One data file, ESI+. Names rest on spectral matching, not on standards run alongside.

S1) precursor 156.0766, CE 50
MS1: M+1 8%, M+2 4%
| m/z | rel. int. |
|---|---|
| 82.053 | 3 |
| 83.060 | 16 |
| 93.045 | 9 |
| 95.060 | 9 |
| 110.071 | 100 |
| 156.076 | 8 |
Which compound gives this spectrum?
histidine, C6H9N3O2, [M+H]+, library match (level 2). SMILES NC(Cc1cnc[nH]1)C(=O)O. (Organic acids and derivatives / Carboxylic acids and derivatives). Eluted at 12.9 min.
Peaks:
  m/z 83.060 C4H7N2+ (piece *Cc1cnc[nH]1)
  m/z 93.045 C5H5N2+
  m/z 95.060 C5H7N2+
  m/z 110.071 C5H8N3+ histidine immonium
  m/z 156.076 C6H10N3O2+ (precursor)

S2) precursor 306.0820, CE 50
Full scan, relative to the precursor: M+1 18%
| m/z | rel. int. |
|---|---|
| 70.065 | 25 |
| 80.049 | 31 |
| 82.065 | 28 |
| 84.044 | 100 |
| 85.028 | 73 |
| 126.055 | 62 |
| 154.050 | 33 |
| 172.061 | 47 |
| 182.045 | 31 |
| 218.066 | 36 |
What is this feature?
Likely formula C11H15NO9 ([M+H]+, ion C11H16NO9+). Class: Carboxylic acids and derivatives. Eluted at 12.9 min.
Peaks:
  m/z 70.065 C4H8N+
  m/z 80.049 C5H6N+
  m/z 82.065 C5H8N+
  m/z 84.044 C4H6NO+
  m/z 85.028 C4H5O2+
  m/z 126.055 C6H8NO2+
  m/z 154.050 C7H8NO3+
  m/z 172.061 C7H10NO4+
  m/z 182.045 C8H8NO4+
  m/z 218.066 C8H12NO6+

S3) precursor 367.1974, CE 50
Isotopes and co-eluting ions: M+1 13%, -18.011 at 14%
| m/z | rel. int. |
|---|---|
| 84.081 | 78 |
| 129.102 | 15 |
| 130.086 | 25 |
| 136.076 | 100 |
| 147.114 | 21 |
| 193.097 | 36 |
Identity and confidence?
Likely formula C17H26N4O5 ([M+H]+, ion C17H27N4O5+). Class: Polypeptides. Eluted at 12.9 min.
Peaks:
  m/z 84.081 C5H10N+
  m/z 129.102 C6H13N2O+
  m/z 130.086 C6H12NO2+
  m/z 136.076 C8H10NO+
  m/z 147.114 C6H15N2O2+
  m/z 193.097 C10H13N2O2+
Chance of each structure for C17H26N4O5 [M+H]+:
  Gly-Tyr-Lys, NCCCCC(NC(=O)C(Cc1ccc(O)cc1)NC(=O)CN)C(=O)O: 0.48
  tyrosylglycyllysine, NCCCCC(NC(=O)CNC(=O)C(N)Cc1ccc(O)cc1)C(=O)O: 0.05
  other: 0.47

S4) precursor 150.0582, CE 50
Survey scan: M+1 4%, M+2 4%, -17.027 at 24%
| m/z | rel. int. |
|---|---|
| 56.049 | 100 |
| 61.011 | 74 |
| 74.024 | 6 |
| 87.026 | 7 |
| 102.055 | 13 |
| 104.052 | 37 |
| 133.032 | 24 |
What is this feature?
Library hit: Methionine; C5H11NO2S; [M+H]+; CSCCC(N)C(=O)O. Class: Organic acids and derivatives > Carboxylic acids and derivatives. Eluted at 12.9 min.
Peaks:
  m/z 56.049 C3H6N+
  m/z 61.011 C2H5S+
  m/z 102.055 C4H8NO2+
  m/z 104.052 C4H10NS+
  m/z 133.032 C5H9O2S+

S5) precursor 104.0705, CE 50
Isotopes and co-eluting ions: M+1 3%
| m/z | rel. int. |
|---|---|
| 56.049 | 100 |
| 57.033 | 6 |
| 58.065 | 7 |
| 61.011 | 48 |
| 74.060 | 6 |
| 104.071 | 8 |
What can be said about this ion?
The ion is C4H10NO2+. Eluted at 12.9 min.
Peaks:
  m/z 56.049 C3H6N+
  m/z 57.033 C3H5O+
  m/z 58.065 C3H8N+
  m/z 74.060 C3H8NO+
  m/z 104.071 C4H10NO2+ (precursor)

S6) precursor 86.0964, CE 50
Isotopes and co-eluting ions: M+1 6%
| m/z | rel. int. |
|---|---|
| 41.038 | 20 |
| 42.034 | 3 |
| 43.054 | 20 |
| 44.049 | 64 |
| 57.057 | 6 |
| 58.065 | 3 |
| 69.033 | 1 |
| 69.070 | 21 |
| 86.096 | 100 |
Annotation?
The ion is C5H12N+. Eluted at 12.9 min.
Peaks:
  m/z 41.038 C3H5+
  m/z 42.034 C2H4N+
  m/z 43.054 C3H7+
  m/z 44.049 C2H6N+
  m/z 58.065 C3H8N+
  m/z 69.070 C5H9+
  m/z 86.096 C5H12N+ (precursor)

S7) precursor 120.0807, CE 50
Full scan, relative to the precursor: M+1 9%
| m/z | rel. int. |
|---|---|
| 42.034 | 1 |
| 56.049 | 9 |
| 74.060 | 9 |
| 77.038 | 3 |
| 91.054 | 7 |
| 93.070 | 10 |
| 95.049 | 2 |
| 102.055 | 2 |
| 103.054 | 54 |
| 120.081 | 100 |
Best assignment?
The ion is C8H10N+. May be an in-source fragment. Eluted at 12.9 min.
Peaks:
  m/z 56.049 C3H6N+
  m/z 77.038 C6H5+
  m/z 91.054 C7H7+
  m/z 93.070 C7H9+
  m/z 103.054 C8H7+
  m/z 120.081 C8H10N+ (precursor)

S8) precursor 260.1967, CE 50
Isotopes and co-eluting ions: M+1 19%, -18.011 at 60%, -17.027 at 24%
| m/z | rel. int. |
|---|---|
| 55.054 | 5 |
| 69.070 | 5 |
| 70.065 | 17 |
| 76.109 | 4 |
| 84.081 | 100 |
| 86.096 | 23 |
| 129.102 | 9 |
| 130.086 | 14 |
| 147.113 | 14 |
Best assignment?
Likely formula C12H25N3O3 ([M+H]+, ion C12H26N3O3+). Class: Carboxylic acids and derivatives. Eluted at 13.0 min.
Peaks:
  m/z 55.054 C4H7+
  m/z 69.070 C5H9+
  m/z 70.065 C4H8N+
  m/z 84.081 C5H10N+
  m/z 86.096 C5H12N+
  m/z 129.102 C6H13N2O+
  m/z 130.086 C6H12NO2+
  m/z 147.113 C6H15N2O2+

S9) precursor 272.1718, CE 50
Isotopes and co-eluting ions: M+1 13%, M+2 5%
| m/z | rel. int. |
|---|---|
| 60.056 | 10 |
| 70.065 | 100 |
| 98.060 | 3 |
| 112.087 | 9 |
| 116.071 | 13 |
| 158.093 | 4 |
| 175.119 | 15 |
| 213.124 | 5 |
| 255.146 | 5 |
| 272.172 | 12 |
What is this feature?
Likely formula C11H21N5O3 ([M+H]+, ion C11H22N5O3+). Class: Carboxylic acids and derivatives. Eluted at 12.9 min.
Peaks:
  m/z 70.065 C4H8N+
  m/z 112.087 C5H10N3+
  m/z 116.071 C5H10NO2+
  m/z 158.093 C6H12N3O2+
  m/z 175.119 C6H15N4O2+
  m/z 213.124 C10H17N2O3+
  m/z 255.146 C11H19N4O3+
  m/z 272.172 C11H22N5O3+ (precursor)
Chance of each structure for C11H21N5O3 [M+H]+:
  NC(N)=NCCCC(N)C(=O)N1CCCC1C(=O)O: 0.40
  Prolylarginine, N=C(N)NCCCC(NC(=O)C1CCCN1)C(=O)O: 0.07
  other: 0.53

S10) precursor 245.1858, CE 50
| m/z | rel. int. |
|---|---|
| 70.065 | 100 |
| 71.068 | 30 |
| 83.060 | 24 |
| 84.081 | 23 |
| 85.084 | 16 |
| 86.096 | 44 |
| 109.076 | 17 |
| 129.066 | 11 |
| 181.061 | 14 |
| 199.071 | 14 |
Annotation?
Likely formula C12H24N2O3 ([M+H]+, ion C12H25N2O3+). Class: Carboxylic acids and derivatives. Eluted at 12.9 min.
Peaks:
  m/z 70.065 C4H8N+
  m/z 83.060 C4H7N2+
  m/z 84.081 C5H10N+
  m/z 86.096 C5H12N+
  m/z 109.076 C6H9N2+
  m/z 129.066 C5H9N2O2+

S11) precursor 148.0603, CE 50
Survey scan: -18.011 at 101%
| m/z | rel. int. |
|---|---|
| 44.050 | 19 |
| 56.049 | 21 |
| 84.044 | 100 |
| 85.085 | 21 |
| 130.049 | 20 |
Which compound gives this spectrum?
The ion is C5H10NO4+. Class: Carboxylic acids and derivatives. Eluted at 12.9 min.
Peaks:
  m/z 44.050 C2H6N+
  m/z 56.049 C3H6N+
  m/z 84.044 C4H6NO+
  m/z 130.049 C5H8NO3+

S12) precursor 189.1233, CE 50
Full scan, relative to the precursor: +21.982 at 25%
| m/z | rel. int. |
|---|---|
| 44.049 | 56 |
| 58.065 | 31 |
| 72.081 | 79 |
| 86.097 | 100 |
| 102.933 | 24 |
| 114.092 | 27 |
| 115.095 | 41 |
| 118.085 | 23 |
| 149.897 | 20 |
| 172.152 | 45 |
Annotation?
The ion is C8H17N2O3+. Class: Carboxylic acids and derivatives. May be an in-source fragment. Eluted at 12.9 min.
Peaks:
  m/z 44.049 C2H6N+
  m/z 58.065 C3H8N+
  m/z 72.081 C4H10N+
  m/z 86.097 C5H12N+

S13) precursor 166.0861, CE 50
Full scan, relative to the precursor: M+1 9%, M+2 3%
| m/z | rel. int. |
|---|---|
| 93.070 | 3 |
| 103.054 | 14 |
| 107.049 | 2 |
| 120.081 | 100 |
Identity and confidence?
C9H11NO2, seen as [M+H]+. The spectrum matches Phenylalanine, NC(Cc1ccccc1)C(=O)O (MSI level 2). Class: Organic acids and derivatives / Carboxylic acids and derivatives. Eluted at 12.9 min.
Peaks:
  m/z 93.070 C7H9+
  m/z 103.054 C8H7+
  m/z 107.049 C7H7O+
  m/z 120.081 C8H10N+

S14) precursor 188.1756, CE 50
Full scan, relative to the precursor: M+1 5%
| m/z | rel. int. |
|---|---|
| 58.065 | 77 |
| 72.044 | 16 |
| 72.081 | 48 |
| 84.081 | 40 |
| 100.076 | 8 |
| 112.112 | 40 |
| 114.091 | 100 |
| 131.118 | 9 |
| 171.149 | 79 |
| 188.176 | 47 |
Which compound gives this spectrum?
Level 2: N8-Acetylspermidine | C9H21N3O | [M+H]+ | CC(O)=NCCCCNCCCN Isomers are not excluded. Compound class: Carboximidic acids and derivatives. Eluted at 13.0 min.
Peaks:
  m/z 58.065 C3H8N+
  m/z 72.044 C3H6NO+
  m/z 72.081 C4H10N+
  m/z 84.081 C5H10N+
  m/z 100.076 C5H10NO+ (piece *CCCN=C(C)O)
  m/z 112.112 C7H14N+
  m/z 114.091 C6H12NO+ (piece *CCCCN=C(C)O)
  m/z 131.118 C6H15N2O+ (piece *NCCCCN=C(C)O)
  m/z 171.149 C9H19N2O+
  m/z 188.176 C9H22N3O+ (precursor)

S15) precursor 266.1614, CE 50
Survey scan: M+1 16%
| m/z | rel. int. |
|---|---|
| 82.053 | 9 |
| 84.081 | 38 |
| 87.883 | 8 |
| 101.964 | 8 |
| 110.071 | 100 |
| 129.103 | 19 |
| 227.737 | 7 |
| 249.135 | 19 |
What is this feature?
The ion is C12H20N5O2+. Class: Carboxylic acids and derivatives. Eluted at 12.9 min.
Peaks:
  m/z 84.081 C5H10N+
  m/z 110.071 C5H8N3+
  m/z 129.103 C6H13N2O+
  m/z 249.135 C12H17N4O2+

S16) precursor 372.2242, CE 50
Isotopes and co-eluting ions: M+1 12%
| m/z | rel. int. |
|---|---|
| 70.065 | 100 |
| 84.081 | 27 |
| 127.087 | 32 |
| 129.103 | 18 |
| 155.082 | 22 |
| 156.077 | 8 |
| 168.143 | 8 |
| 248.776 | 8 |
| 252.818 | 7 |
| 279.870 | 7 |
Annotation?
Likely formula C16H29N5O5 ([M+H]+, ion C16H30N5O5+). Class: Polypeptides. Eluted at 12.9 min.
Peaks:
  m/z 70.065 C4H8N+
  m/z 84.081 C5H10N+
  m/z 127.087 C6H11N2O+
  m/z 129.103 C6H13N2O+
  m/z 155.082 C7H11N2O2+
  m/z 156.077 C6H10N3O2+
Chance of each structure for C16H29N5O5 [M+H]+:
  CC(NC(=O)C1CCCN1C(=O)CNC(=O)C(N)CCCCN)C(=O)O (in silico): 0.22
  other: 0.78

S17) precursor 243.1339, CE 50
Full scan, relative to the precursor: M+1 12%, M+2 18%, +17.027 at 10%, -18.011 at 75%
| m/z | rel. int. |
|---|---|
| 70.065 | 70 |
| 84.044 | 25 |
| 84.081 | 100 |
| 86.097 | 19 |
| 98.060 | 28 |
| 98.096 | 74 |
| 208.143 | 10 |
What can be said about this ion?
The ion is C11H19N2O4+. Eluted at 12.9 min.
Peaks:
  m/z 70.065 C4H8N+
  m/z 84.044 C4H6NO+
  m/z 84.081 C5H10N+
  m/z 86.097 C5H12N+
  m/z 98.060 C5H8NO+
  m/z 98.096 C6H12N+

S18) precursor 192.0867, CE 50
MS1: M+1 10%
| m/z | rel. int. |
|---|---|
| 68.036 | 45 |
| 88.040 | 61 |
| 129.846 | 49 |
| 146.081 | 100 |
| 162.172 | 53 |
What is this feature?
The ion is C7H14NO5+. Class: Carboxylic acids and derivatives. Eluted at 12.9 min.
Peaks:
  m/z 88.040 C3H6NO2+
  m/z 146.081 C6H12NO3+

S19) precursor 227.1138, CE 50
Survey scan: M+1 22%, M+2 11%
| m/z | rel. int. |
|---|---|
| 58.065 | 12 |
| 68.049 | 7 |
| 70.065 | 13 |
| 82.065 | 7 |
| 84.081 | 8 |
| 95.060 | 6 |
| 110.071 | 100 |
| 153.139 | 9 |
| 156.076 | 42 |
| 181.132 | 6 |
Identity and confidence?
Likely formula C9H14N4O3 ([M+H]+, ion C9H15N4O3+). Class: Carboxylic acids and derivatives. Eluted at 13.0 min.
Peaks:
  m/z 58.065 C3H8N+
  m/z 68.049 C4H6N+
  m/z 70.065 C4H8N+
  m/z 82.065 C5H8N+
  m/z 84.081 C5H10N+
  m/z 95.060 C5H7N2+
  m/z 110.071 C5H8N3+
  m/z 156.076 C6H10N3O2+
Chance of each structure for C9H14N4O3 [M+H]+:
  Alanylhistidine, CC(N)C(=O)NC(Cc1cnc[nH]1)C(=O)O: 0.45
  Carnosine, NCCC(=O)NC(Cc1cnc[nH]1)C(=O)O: 0.04
  other: 0.51

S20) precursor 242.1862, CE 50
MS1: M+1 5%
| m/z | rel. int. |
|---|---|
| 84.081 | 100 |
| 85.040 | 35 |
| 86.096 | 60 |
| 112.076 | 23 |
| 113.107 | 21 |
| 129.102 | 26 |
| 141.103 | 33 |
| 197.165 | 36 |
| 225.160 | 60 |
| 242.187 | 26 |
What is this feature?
Likely formula C12H23N3O2 ([M+H]+, ion C12H24N3O2+). Eluted at 12.9 min.
Peaks:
  m/z 84.081 C5H10N+
  m/z 85.040 C3H5N2O+
  m/z 86.096 C5H12N+
  m/z 112.076 C6H10NO+
  m/z 113.107 C6H13N2+
  m/z 129.102 C6H13N2O+
  m/z 141.103 C7H13N2O+
  m/z 197.165 C11H21N2O+
  m/z 225.160 C12H21N2O2+
  m/z 242.187 C12H24N3O2+ (precursor)
Chance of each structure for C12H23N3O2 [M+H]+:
  3-(4-aminobutyl)-6-(2-methylpropyl)piperazine-2,5-dione, CC(C)CC1NC(=O)C(CCCCN)NC1=O: 0.24
  3-(4-aminobutyl)-6-[(2S)-butan-2-yl]piperazine-2,5-dione, CCC(C)C1NC(=O)C(CCCCN)NC1=O (in silico): 0.04
  other: 0.72

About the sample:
Species: Escherichia coli
MS platform: Thermo Orbitrap Exploris 240
Sample metadata: dose: 4x MIC; time: 4 h; material: culture supernatant; strain: clinical isolate
Title: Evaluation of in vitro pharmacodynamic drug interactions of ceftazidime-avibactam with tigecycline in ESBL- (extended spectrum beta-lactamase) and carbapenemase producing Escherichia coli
